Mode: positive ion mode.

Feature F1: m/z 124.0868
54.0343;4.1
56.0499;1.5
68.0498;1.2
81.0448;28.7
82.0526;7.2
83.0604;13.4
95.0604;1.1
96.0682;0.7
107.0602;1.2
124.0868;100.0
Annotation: Composition C6H10N3+; not identified further. It comes off at 10.6 min.
Assigned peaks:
54.0343 = C3H4N+
56.0499 = C3H6N+
68.0498 = C4H6N+
81.0448 = C4H5N2+
83.0604 = C4H7N2+
107.0602 = C6H7N2+
124.0868 = C6H10N3+ precursor

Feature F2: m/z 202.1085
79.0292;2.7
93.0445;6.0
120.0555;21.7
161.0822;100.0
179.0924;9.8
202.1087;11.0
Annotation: Composition C10H12N5+; not identified further. It comes off at 10.6 min.
Assigned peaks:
93.0445 = C5H5N2+
120.0555 = C6H6N3+
161.0822 = C8H9N4+
202.1087 = C10H12N5+ precursor

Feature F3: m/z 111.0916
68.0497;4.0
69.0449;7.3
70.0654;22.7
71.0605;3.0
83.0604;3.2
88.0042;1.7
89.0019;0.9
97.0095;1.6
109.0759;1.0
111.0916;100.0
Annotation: Composition C6H11N2+; not identified further. It comes off at 10.7 min.
Assigned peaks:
68.0497 = C4H6N+
69.0449 = C3H5N2+
70.0654 = C4H8N+
71.0605 = C3H7N2+
83.0604 = C4H7N2+
111.0916 = C6H11N2+ precursor

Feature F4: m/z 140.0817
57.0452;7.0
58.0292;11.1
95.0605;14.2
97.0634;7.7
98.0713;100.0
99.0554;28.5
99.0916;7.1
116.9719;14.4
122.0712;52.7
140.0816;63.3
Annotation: C6H10N3O+; most likely C6H9N3O as [M+H]+. No structure assigned. Likely class: Organonitrogen compounds. It comes off at 10.7 min.
Assigned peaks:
57.0452 = C2H5N2+
58.0292 = C2H4NO+
95.0605 = C5H7N2+
98.0713 = C4H8N3+
99.0554 = C4H7N2O+
122.0712 = C6H8N3+
140.0816 = C6H10N3O+ precursor

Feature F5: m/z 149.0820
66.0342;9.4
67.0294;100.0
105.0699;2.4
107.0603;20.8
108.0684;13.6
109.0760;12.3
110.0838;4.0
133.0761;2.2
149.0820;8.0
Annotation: Composition C7H9N4+; not identified further. It comes off at 10.8 min.
Assigned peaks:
66.0342 = C4H4N+
67.0294 = C3H3N2+
107.0603 = C6H7N2+
108.0684 = C6H8N2+•
109.0760 = C6H9N2+
149.0820 = C7H9N4+ precursor

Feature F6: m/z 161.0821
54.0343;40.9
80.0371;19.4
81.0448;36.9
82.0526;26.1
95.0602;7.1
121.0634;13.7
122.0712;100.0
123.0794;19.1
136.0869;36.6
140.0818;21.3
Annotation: Composition C8H9N4+; not identified further. It comes off at 11.0 min.
Assigned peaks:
54.0343 = C3H4N+
80.0371 = C4H4N2+•
81.0448 = C4H5N2+
95.0602 = C5H7N2+
121.0634 = C6H7N3+•
122.0712 = C6H8N3+

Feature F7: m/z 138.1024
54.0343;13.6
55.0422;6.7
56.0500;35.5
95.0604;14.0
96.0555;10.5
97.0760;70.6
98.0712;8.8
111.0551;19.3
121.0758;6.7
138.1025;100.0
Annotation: Composition C7H12N3+; not identified further. It comes off at 11.3 min.
Assigned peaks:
54.0343 = C3H4N+
56.0500 = C3H6N+
95.0604 = C5H7N2+
96.0555 = C4H6N3+
97.0760 = C5H9N2+
98.0712 = C4H8N3+
121.0758 = C7H9N2+
138.1025 = C7H12N3+ precursor

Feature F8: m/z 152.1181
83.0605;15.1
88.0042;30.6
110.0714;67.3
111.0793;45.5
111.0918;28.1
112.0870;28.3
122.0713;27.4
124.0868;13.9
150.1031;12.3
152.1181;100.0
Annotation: Composition C8H14N3+; not identified further. It comes off at 11.3 min.
Assigned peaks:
83.0605 = C4H7N2+
110.0714 = C5H8N3+
111.0918 = C6H11N2+
112.0870 = C5H10N3+
122.0713 = C6H8N3+
124.0868 = C6H10N3+
152.1181 = C8H14N3+ precursor

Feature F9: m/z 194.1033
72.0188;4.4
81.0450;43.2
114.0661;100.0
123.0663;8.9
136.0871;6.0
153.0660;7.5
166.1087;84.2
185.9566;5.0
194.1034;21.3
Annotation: Composition C8H12N5O+; not identified further. It comes off at 11.6 min.
Assigned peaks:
81.0450 = C4H5N2+
114.0661 = C4H8N3O+
123.0663 = C5H7N4+
136.0871 = C7H10N3+
166.1087 = C7H12N5+
194.1034 = C8H12N5O+ precursor

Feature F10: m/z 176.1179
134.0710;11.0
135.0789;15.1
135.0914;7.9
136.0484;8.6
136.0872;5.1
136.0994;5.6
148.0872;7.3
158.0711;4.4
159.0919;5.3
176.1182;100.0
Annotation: Composition C10H14N3+; not identified further. It comes off at 11.7 min.
Assigned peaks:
134.0710 = C7H8N3+
135.0789 = C7H9N3+•
135.0914 = C8H11N2+
136.0872 = C7H10N3+
136.0994 = C8H12N2+•
148.0872 = C8H10N3+
159.0919 = C10H11N2+
176.1182 = C10H14N3+ precursor

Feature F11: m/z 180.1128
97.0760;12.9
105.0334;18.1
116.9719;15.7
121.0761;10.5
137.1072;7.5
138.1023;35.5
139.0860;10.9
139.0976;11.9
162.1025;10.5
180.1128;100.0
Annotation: Composition C9H14N3O+; not identified further. It comes off at 11.7 min.
Assigned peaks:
97.0760 = C5H9N2+
105.0334 = C7H5O+
121.0761 = C7H9N2+
137.1072 = C8H13N2+
138.1023 = C7H12N3+
139.0860 = C7H11N2O+
162.1025 = C9H12N3+
180.1128 = C9H14N3O+ precursor

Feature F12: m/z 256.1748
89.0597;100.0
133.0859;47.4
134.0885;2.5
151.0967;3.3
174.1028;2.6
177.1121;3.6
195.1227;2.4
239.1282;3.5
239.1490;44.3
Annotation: pentaethylene glycol, OCCOCCOCCOCCOCCO; C10H22O6, [M+NH4]+. No standard was run. Likely class: Organooxygen compounds. It comes off at 11.7 min.
Assigned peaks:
89.0597 = C4H9O2+ (*CCOCCO)
133.0859 = C6H13O3+ (*CCOCCOCCO)
239.1490 = C10H23O6+
Structure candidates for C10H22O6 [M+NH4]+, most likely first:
pentaethylene glycol, OCCOCCOCCOCCOCCO, p=0.91
none of these, p=0.09

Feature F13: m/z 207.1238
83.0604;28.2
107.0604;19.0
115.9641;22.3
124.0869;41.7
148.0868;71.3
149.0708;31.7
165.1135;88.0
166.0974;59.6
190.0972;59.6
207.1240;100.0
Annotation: Composition C10H15N4O+; not identified further. It comes off at 11.7 min.
Assigned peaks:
83.0604 = C4H7N2+
107.0604 = C6H7N2+
124.0869 = C6H10N3+
148.0868 = C8H10N3+
149.0708 = C8H9N2O+
165.1135 = C8H13N4+
166.0974 = C8H12N3O+
190.0972 = C10H12N3O+
207.1240 = C10H15N4O+ precursor

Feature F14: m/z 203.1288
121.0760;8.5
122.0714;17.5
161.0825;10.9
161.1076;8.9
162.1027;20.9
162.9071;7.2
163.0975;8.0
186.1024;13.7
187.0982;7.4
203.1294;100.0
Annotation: Composition C11H15N4+; not identified further. It comes off at 11.7 min.
Assigned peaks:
121.0760 = C7H9N2+
122.0714 = C6H8N3+
161.0825 = C8H9N4+
161.1076 = C10H13N2+
162.1027 = C9H12N3+
163.0975 = C8H11N4+
186.1024 = C11H12N3+
187.0982 = C10H11N4+
203.1294 = C11H15N4+ precursor

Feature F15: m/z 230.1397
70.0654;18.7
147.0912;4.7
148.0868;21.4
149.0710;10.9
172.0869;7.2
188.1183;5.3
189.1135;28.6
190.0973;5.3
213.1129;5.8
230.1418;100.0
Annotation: Unassigned. It comes off at 11.7 min.

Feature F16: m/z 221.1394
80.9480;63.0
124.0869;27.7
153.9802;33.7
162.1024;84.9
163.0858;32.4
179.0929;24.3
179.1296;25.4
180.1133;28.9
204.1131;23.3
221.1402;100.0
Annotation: Composition C11H17N4O+; not identified further. This ion alone may not settle the call. It comes off at 11.8 min.
Assigned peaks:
124.0869 = C6H10N3+
162.1024 = C9H12N3+
163.0858 = C9H11N2O+
179.0929 = C8H11N4O+
179.1296 = C9H15N4+
180.1133 = C9H14N3O+
204.1131 = C11H14N3O+
221.1402 = C11H17N4O+ precursor

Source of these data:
Species: Homo sapiens
MS platform: Q Exactive
Study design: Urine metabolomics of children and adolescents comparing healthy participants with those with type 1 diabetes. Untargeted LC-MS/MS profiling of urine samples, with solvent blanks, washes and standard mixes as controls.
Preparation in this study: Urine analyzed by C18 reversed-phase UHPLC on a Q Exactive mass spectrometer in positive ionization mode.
Clinical group: healthy
Method: C18 RP-UHPLC positive mode, Q Exactive
Material: urine
Data set: SEED Grants - - Urine
Accession: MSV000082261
